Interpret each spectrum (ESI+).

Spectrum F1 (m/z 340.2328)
89.060:100[C4H9O2+] 133.086:40[C6H13O3+] 177.112:17[C8H17O4+] 87.045:12[C4H7O2+] 74.097:7
ID: Likely formula C15H30O7 ([M+NH4]+, ion C15H34NO7+). (p = 0.93). Observed at 268 s.
Possible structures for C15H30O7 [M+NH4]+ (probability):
C=C(C)OCCOCCOCCOCCOCCOCCO: 0.17
CC=COCCOCCOCCOCCOCCOCCO: 0.09
CC1(C)OCCOCCOCCOCCOCCOCCO1 (in silico): 0.05
something else: 0.69

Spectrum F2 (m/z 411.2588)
89.060:100[C4H9O2+] 87.045:52[C4H7O2+] 85.065:32[C5H9O+] 133.086:26[C6H13O3+] 129.091:13[C7H13O2+] 73.065:6[C4H9O+]
ID: Likely formula C19H38O9 ([M+H]+, ion C19H39O9+). Likely class: Organooxygen compounds. (p = 0.93). Observed at 270 s.
Possible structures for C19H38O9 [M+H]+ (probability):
C=CCOCCOCCOCCOCCOCCOCCOCCOCCO: 0.41
C=C(C)OCCOCCOCCOCCOCCOCCOCCOCCO: 0.05
something else: 0.54

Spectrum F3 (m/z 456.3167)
89.060:100[C4H9O2+] 133.086:56[C6H13O3+] 87.045:47[C4H7O2+] 129.091:32[C7H13O2+] 85.065:32[C5H9O+] 74.097:20 177.113:12[C8H17O4+] 173.117:12[C9H17O3+] 73.065:7[C4H9O+] 217.834:7
ID: Likely formula C21H42O9 ([M+NH4]+, ion C21H46NO9+). (p = 0.97). Observed at 270 s.

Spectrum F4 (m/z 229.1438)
109.102:100[C8H13+] 67.055:85[C5H7+] 229.142:44[precursor] 173.117:23[C9H17O3+ (loss of C3H4O)] 57.034:18[C3H5O+] 81.070:10[C6H9+] 184.170:9 83.086:8[C6H11+] 59.050:7[C3H7O+] 95.086:7[C7H11+]
ID: Likely formula C12H20O4 ([M+H]+, ion C12H21O4+). (p = 0.95). Observed at 270 s.

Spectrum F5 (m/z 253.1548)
97.040:100[C4H5N2O+] 253.155:44[precursor] 69.071:25[C5H9+] 95.086:18[C7H11+] 208.984:17 93.070:11[C7H9+] 139.112:10[C9H15O+] 55.055:9[C4H7+] 97.065:9[C6H9O+] 197.118:8[C11H17O3+ (loss of C2H4N2)]
ID: Likely formula C13H20N2O3 ([M+H]+, ion C13H21N2O3+). (p = 0.84). Observed at 272 s.

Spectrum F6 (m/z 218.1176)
145.065:100[C10H9O+ (loss of C3H7NO)] 194.943:13 72.045:13[C3H6NO+] 147.080:11[C10H11O+ (loss of C3H5NO)] 218.117:9[precursor] 190.123:8[C12H16NO+ (loss of CO)] 119.050:8[C8H7O+ (loss of C5H9NO)] 135.081:4[C9H11O+ (loss of C4H5NO)] 115.055:4[C9H7+]
ID: Ion formula C13H16NO2+; adduct and structure open. (p = 0.99). Observed at 273 s.

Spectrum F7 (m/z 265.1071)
149.023:100[C8H5O3+] 207.065:18[C11H11O4+ (loss of C3H6O)] 59.050:18[C3H7O+] 265.106:8[precursor]
ID: Ion formula C14H17O5+; adduct and structure open. (p = 1.00). Observed at 275 s.

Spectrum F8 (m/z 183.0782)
98.985:100[H4O4P+ (loss of C6H12)] 127.016:29[C2H8O4P+ (loss of C4H8)] 113.964:11 155.047:8[C4H12O4P+ (loss of C2H4)] 131.974:6
ID: Best structure, with high confidence: Triethyl phosphate, CCOP(=O)(OCC)OCC (C6H15O4P, [M+H]+). (p = 0.97). Observed at 275 s.
Possible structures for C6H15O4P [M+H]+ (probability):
Triethyl phosphate, CCOP(=O)(OCC)OCC: 0.97
something else: 0.03

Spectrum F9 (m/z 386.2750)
89.060:100[C4H9O2+] 133.086:31[C6H13O3+] 74.097:30 87.081:26[C5H11O+] 131.107:20[C7H15O2+] 69.071:8[C5H9+] 175.133:7[C9H19O3+] 177.113:6[C8H17O4+] 73.065:5[C4H9O+]
ID: Ion formula C17H40NO8+; adduct and structure open. (p = 1.00). Observed at 275 s.

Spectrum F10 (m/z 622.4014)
89.060:100[C4H9O2+] 133.086:53[C6H13O3+] 87.045:14[C4H7O2+] 74.097:12 221.200:11 177.112:8[C8H17O4+] 75.029:7 502.380:6 225.161:6 188.828:6
ID: Likely formula C27H56O14 ([M+NH4]+, ion C27H60NO14+). Likely class: Organooxygen compounds. (p = 0.92). Observed at 276 s.
Possible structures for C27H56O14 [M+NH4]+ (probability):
COCCOCCOCCOCCOCCOCCOCCOCCOCCOCCOCCOCCOCCO: 0.30
CC(O)COCCOCCOCCOCCOCCOCCOCCOCCOCCOCCOCCOCCO (in silico): 0.04
something else: 0.66

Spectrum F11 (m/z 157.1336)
112.076:100[C6H10NO+ (loss of C2H7N)] 72.045:80[C3H6NO+ (loss of C5H11N)] 69.070:17[C5H9+ (loss of C3H8N2O)] 157.134:13[precursor]
ID: Likely formula C8H16N2O ([M+H]+, ion C8H17N2O+). (p = 0.96). Observed at 277 s.
Possible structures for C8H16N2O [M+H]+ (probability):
N,N-dimethylpiperidine-1-carboxamide, CN(C)C(=O)N1CCCCC1: 0.43
something else: 0.57

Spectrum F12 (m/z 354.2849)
59.050:100[C3H7O+] 117.091:30[C6H13O2+] 74.097:15 175.133:8[C9H19O3+] 57.034:7[C3H5O+] 91.058:7 285.009:5
ID: Likely formula C17H36O6 ([M+NH4]+, ion C17H40NO6+). (p = 0.95). Observed at 278 s.
Possible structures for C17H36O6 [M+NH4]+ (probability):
CCOCC(C)OCC(C)OCC(C)OCC(C)OCC(C)O: 0.46
CCOC(C)COC(C)COC(C)COC(C)COC(C)CO: 0.29
something else: 0.25

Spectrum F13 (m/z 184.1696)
184.170:100[precursor] 127.112:25[C8H15O+ (loss of C3H7N)] 57.071:14[C4H9+] 98.985:3 58.066:2[C3H8N+] 109.102:2[C8H13+ (loss of C3H9NO)]
ID: Ion formula C11H22NO+; adduct and structure open. (p = 1.00). Observed at 279 s.

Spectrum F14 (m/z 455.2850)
89.060:100[C4H9O2+] 87.045:58[C4H7O2+] 85.065:32[C5H9O+] 133.086:29[C6H13O3+] 129.091:13[C7H13O2+] 73.065:8[C4H9O+]
ID: Best ion formula, uncertain: C21H43O10+. (p = 0.51). Observed at 281 s.

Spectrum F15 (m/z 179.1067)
59.050:100[C3H7O+] 119.086:88[C9H11+ (loss of C2H4O2)] 179.107:77[precursor] 161.096:26[C11H13O+ (loss of H2O)] 91.055:24[C7H7+ (loss of C4H8O2)] 121.065:20[C8H9O+ (loss of C3H6O)]
ID: Likely formula C11H14O2 ([M+H]+, ion C11H15O2+). (p = 0.95). Observed at 282 s.
Possible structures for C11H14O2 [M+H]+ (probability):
1-[4-(2-hydroxypropan-2-yl)phenyl]ethanone, CC(=O)c1ccc(C(C)(C)O)cc1: 0.31
1-[3-(2-hydroxypropan-2-yl)phenyl]ethanone, CC(=O)c1cccc(C(C)(C)O)c1: 0.08
something else: 0.61

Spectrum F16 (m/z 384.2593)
89.060:100[C4H9O2+] 133.086:54[C6H13O3+] 87.045:17[C4H7O2+] 74.097:10 177.112:9[C8H17O4+] 131.070:5[C6H11O3+]
ID: Likely formula C17H34O8 ([M+NH4]+, ion C17H38NO8+). (p = 0.91). Observed at 284 s.
Possible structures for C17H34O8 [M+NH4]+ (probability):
C=C(C)OCCOCCOCCOCCOCCOCCOCCO: 0.20
CC1(C)OCCOCCOCCOCCOCCOCCOCCO1 (in silico): 0.15
something else: 0.65

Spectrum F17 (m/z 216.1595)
198.149:100[C11H20NO2+ (loss of H2O)] 72.045:42[C3H6NO+] 170.154:40[C10H20NO+ (loss of CH2O2)] 153.091:18[C9H13O2+ (loss of C2H9NO)] 107.086:17[C8H11+] 125.096:14[C8H13O+ (loss of C3H9NO2)] 135.081:12[C9H11O+ (loss of C2H11NO2)] 114.092:4[C6H12NO+]
ID: Likely formula C11H21NO3 ([M+H]+, ion C11H22NO3+). Likely class: Fatty Acyls. (p = 1.00). Observed at 286 s.
Possible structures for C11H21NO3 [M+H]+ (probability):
CN(C)C(=O)CCCCCCCC(=O)O (in silico): 0.22
something else: 0.78

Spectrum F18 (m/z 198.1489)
72.045:100[C3H6NO+] 198.149:48[precursor] 170.154:45[C10H20NO+ (loss of CO)] 107.086:25[C8H11+ (loss of C3H9NO2)] 125.096:18[C8H13O+ (loss of C3H7NO)] 153.091:15[C9H13O2+ (loss of C2H7N)] 135.080:12[C9H11O+ (loss of C2H9NO)] 114.092:11[C6H12NO+ (loss of C5H8O)] 79.055:7[C6H7+] 83.086:7[C6H11+]
ID: Ion formula C11H20NO2+; adduct and structure open. (p = 1.00). Observed at 286 s.

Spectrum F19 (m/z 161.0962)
133.065:100[C9H9O+ (loss of C2H4)] 161.096:85[precursor] 119.086:12[C9H11+ (loss of C2H2O)] 137.987:11 136.046:6 91.055:4[C7H7+ (loss of C4H6O)] 114.971:4
ID: Ion formula C11H13O+; adduct and structure open. (p = 1.00). Observed at 286 s.
Possible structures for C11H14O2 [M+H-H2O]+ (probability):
3-(4-ethylphenyl)propanoic Acid, CCc1ccc(CCC(=O)O)cc1: 0.05
Ethyl 3-phenylpropionate, CCOC(=O)CCc1ccccc1: 0.05
something else: 0.90

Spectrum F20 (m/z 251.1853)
89.060:100[C4H9O2+] 57.071:21[C4H9+] 133.086:15[C6H13O3+] 101.096:14[C6H13O+] 55.055:9[C4H7+] 145.122:4[C8H17O2+] 83.086:4[C6H11+]
ID: Putatively Tetraethyleneglycol monobutyl ether (C12H26O5, [M+H]+): CCCCOCCOCCOCCOCCO. Observed at 286 s.

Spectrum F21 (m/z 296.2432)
89.060:100[C4H9O2+] 278.158:59 251.185:37[C12H27O5+ (loss of C2H7N)] 133.086:32[C6H13O3+] 121.040:27 145.122:19[C8H17O2+] 122.043:17 101.096:16[C6H13O+] 195.123:15[C8H19O5+] 57.071:10[C4H9+]
ID: Likely formula C14H30O5 ([M+NH4]+, ion C14H34NO5+). (p = 0.91). Observed at 286 s.
Possible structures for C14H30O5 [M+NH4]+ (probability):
1-[2-[2-[2-(2-ethoxyethoxy)ethoxy]ethoxy]ethoxy]butane, CCCCOCCOCCOCCOCCOCC: 0.36
something else: 0.64

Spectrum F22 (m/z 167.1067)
107.086:100[C8H11+ (loss of C2H4O2)] 84.960:60 149.096:49[C10H13O+ (loss of H2O)] 167.106:31[precursor] 121.101:29[C9H13+ (loss of CH2O2)] 109.065:28[C7H9O+ (loss of C3H6O)] 93.070:16[C7H9+ (loss of C3H6O2)] 79.055:13[C6H7+ (loss of C4H8O2)] 81.070:10[C6H9+ (loss of C4H6O2)] 102.971:10
ID: Ion formula C10H15O2+; adduct and structure open. (p = 1.00). Observed at 288 s.

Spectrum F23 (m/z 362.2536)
76.040:100[C2H6NO2+] 95.086:57[C7H11+] 251.201:51[C16H27O2+] 109.102:48[C8H13+] 81.070:46[C6H9+] 67.055:29[C5H7+] 233.190:23[C16H25O+] 74.097:19[C4H12N+] 121.101:18[C9H13+] 135.117:18[C10H15+]
ID: Likely formula C18H35NO6 ([M+H]+, ion C18H36NO6+). (p = 0.99). Observed at 288 s.
Possible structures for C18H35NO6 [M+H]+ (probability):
O=C(O)CNC(=O)CCCCCCCC(O)C(O)CCCCCCO (in silico): 0.16
something else: 0.84

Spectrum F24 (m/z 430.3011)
89.060:100[C4H9O2+] 74.097:35 133.086:33[C6H13O3+] 87.081:28[C5H11O+] 131.107:20[C7H15O2+] 177.113:9[C8H17O4+] 73.065:6[C4H9O+] 175.133:6[C9H19O3+] 91.058:6 87.045:4[C4H7O2+]
ID: Ion formula C19H44NO9+; adduct and structure open. (p = 1.00). Observed at 288 s.

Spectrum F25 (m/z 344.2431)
76.040:100[C2H6NO2+] 95.086:59[C7H11+] 109.102:48[C8H13+] 81.070:48[C6H9+] 251.201:41[C16H27O2+ (loss of C2H7NO3)] 67.055:32[C5H7+] 74.097:27 233.190:21[C16H25O+] 93.070:18[C7H9+] 121.101:18[C9H13+]
ID: Level 3: related to the [M+H]+ ion of 3-hydroxyhexadecanoyl glycine, CCCCCCCCCCCCCC(O)CC(=O)NCC(=O)O, with +O -H2 (+13.9793 Da). Formula C18H33NO5, [M+H]+. Treat the relationship as a lead only. Observed at 288 s.

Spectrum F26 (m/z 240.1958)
240.196:100[precursor] 72.045:64[C3H6NO+] 135.117:31[C10H15+] 93.070:19[C7H9+] 217.020:18 216.993:17 95.086:16[C7H11+] 119.085:16[C9H11+] 81.070:15[C6H9+] 177.128:14[C12H17O+ (loss of C2H9NO)]
ID: Ion formula C14H26NO2+; adduct and structure open. (p = 0.96). Observed at 290 s.

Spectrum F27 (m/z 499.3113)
89.060:100[C4H9O2+] 87.045:56[C4H7O2+] 85.065:32[C5H9O+] 133.086:29[C6H13O3+] 129.091:13[C7H13O2+] 73.065:7[C4H9O+] 117.091:5[C6H13O2+] 217.066:5
ID: Ion formula C23H47O11+; adduct and structure open. (p = 0.98). Observed at 292 s.

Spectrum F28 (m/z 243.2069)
198.149:100[C11H20NO2+ (loss of C2H7N)] 243.207:50[precursor] 170.154:26[C10H20NO+ (loss of C3H7NO)] 231.081:19 72.045:17[C3H6NO+] 107.086:15[C8H11+] 153.092:13 219.766:10 95.086:9[C7H11+] 135.081:8
ID: Likely formula C13H26N2O2 ([M+H]+, ion C13H27N2O2+). Likely class: Fatty Acyls. (p = 0.91). Observed at 293 s.
Possible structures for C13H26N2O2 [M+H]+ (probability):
N,N,N',N'-tetramethylnonanediamide, CN(C)C(=O)CCCCCCCC(=O)N(C)C: 0.41
something else: 0.59

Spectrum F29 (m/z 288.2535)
288.253:100[precursor] 270.243:26[C16H32NO2+ (loss of H2O)] 88.076:17[C4H10NO+] 106.087:10[C4H12NO2+] 70.066:6[C4H8N+] 74.097:5[C4H12N+] 102.091:4[C5H12NO+] 95.086:4[C7H11+] 81.070:3[C6H9+] 233.097:3
ID: Ion formula C16H34NO3+; adduct and structure open. (p = 1.00). Observed at 294 s.

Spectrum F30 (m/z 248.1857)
130.086:100[C6H12NO2+] 86.061:18[C4H8NO+] 58.066:11[C3H8N+]
ID: Likely formula C12H25NO4 ([M+H]+, ion C12H26NO4+). (p = 0.97). Observed at 297 s.
Possible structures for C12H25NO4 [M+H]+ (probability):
CCCCOCCOCCOCC(=O)N(C)C (in silico): 0.08
CCCCOCCOCCOCC(=O)NCC (in silico): 0.04
something else: 0.88

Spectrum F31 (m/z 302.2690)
302.269:100[precursor] 135.080:58[C9H11O+] 106.087:37 88.076:23 74.097:16 284.259:16[C17H34NO2+ (loss of H2O)] 74.061:12 216.919:10 70.066:8 250.967:7
ID: Ion formula C17H36NO3+; adduct and structure open. (p = 0.99). Observed at 297 s.

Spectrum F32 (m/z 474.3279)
89.060:100[C4H9O2+] 74.097:32 133.086:28[C6H13O3+] 87.081:26[C5H11O+] 131.107:15[C7H15O2+] 69.070:10[C5H9+] 177.112:8[C8H17O4+] 73.065:7[C4H9O+] 175.133:4[C9H19O3+] 117.092:4[C6H13O2+]
ID: Ion formula C21H48NO10+; adduct and structure open. (p = 1.00). Observed at 298 s.

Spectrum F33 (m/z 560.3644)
89.060:100[C4H9O2+] 87.045:55[C4H7O2+] 133.086:37[C6H13O3+] 85.065:31[C5H9O+] 129.091:19[C7H13O2+] 73.065:9[C4H9O+] 177.112:6[C8H17O4+] 117.091:6[C6H13O2+] 173.117:5[C9H17O3+]
ID: Likely formula C25H50O12 ([M+NH4]+, ion C25H54NO12+). (p = 0.94). Observed at 300 s.
Possible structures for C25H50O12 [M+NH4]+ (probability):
C=CCOCCOCCOCCOCCOCCOCCOCCOCCOCCOCCOCCO: 0.44
CC(C)(C)OC(=O)CCOCCOCCOCCOCCOCCOCCOCCOCCOCCO: 0.05
C=C(C)OCCOCCOCCOCCOCCOCCOCCOCCOCCOCCOCCO (in silico): 0.03
something else: 0.48

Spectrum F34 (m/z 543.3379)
89.060:100[C4H9O2+] 87.045:59[C4H7O2+] 85.065:34[C5H9O+] 133.086:29[C6H13O3+] 129.091:14[C7H13O2+] 73.065:8[C4H9O+] 219.138:5[C14H19O2+] 117.091:5[C6H13O2+]
ID: Ion formula C25H51O12+; adduct and structure open. (p = 0.95). Observed at 301 s.

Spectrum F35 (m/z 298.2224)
103.076:100[C5H11O2+] 163.133:42[C8H19O3+] 89.060:41[C4H9O2+] 107.071:39[C4H11O3+] 59.050:35[C3H7O+] 87.045:31[C4H7O2+] 101.096:24[C6H13O+] 57.071:14[C4H9+] 95.086:12[C7H11+] 83.086:10[C6H11+]
ID: Ion formula C13H32NO6+; adduct and structure open. This ion alone may not settle the call. (p = 0.95). Observed at 303 s.

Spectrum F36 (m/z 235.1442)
134.060:100[C8H8NO+] 84.081:28[C5H10N+] 235.144:18[precursor] 106.066:11[C7H8N+] 128.071:10[C6H10NO2+] 108.081:10[C7H10N+]
ID: Likely formula C13H18N2O2 ([M+H]+, ion C13H19N2O2+). Likely class: Benzene and substituted derivatives. (p = 0.97). Observed at 305 s.
Possible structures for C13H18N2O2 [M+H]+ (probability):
CN(C(=O)N1CCC(O)CC1)c1ccccc1 (in silico): 0.14
something else: 0.86

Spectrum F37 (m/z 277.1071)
121.029:100[C7H5O2+] 217.086:24[C13H13O3+ (loss of C2H4O2)] 123.044:18[C7H7O2+] 235.169:16 189.091:15[C12H13O2+ (loss of C3H4O3)] 254.058:14 135.081:14[C9H11O+] 231.102:13[C14H15O3+ (loss of CH2O2)] 93.070:10[C7H9+] 218.768:10
ID: Likely formula C15H16O5 ([M+H]+, ion C15H17O5+). (p = 0.86). Observed at 308 s.

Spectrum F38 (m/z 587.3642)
89.060:100[C4H9O2+] 87.045:56[C4H7O2+] 133.086:29[C6H13O3+] 85.065:26[C5H9O+] 129.091:11[C7H13O2+] 73.065:11[C4H9O+] 117.091:7[C6H13O2+] 303.328:5 74.097:4
ID: Ion formula C27H55O13+; adduct and structure open. This ion alone may not settle the call. (p = 0.92). Observed at 309 s.

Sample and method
Acquired on: Q Exactive HF
Preparation in this study: Culture supernatant extracted by solid phase extraction (PPL); untargeted LC-MS/MS on Q Exactive HF.
Run details: run type: medium control; extract: solid phase extraction (PPL)
Project: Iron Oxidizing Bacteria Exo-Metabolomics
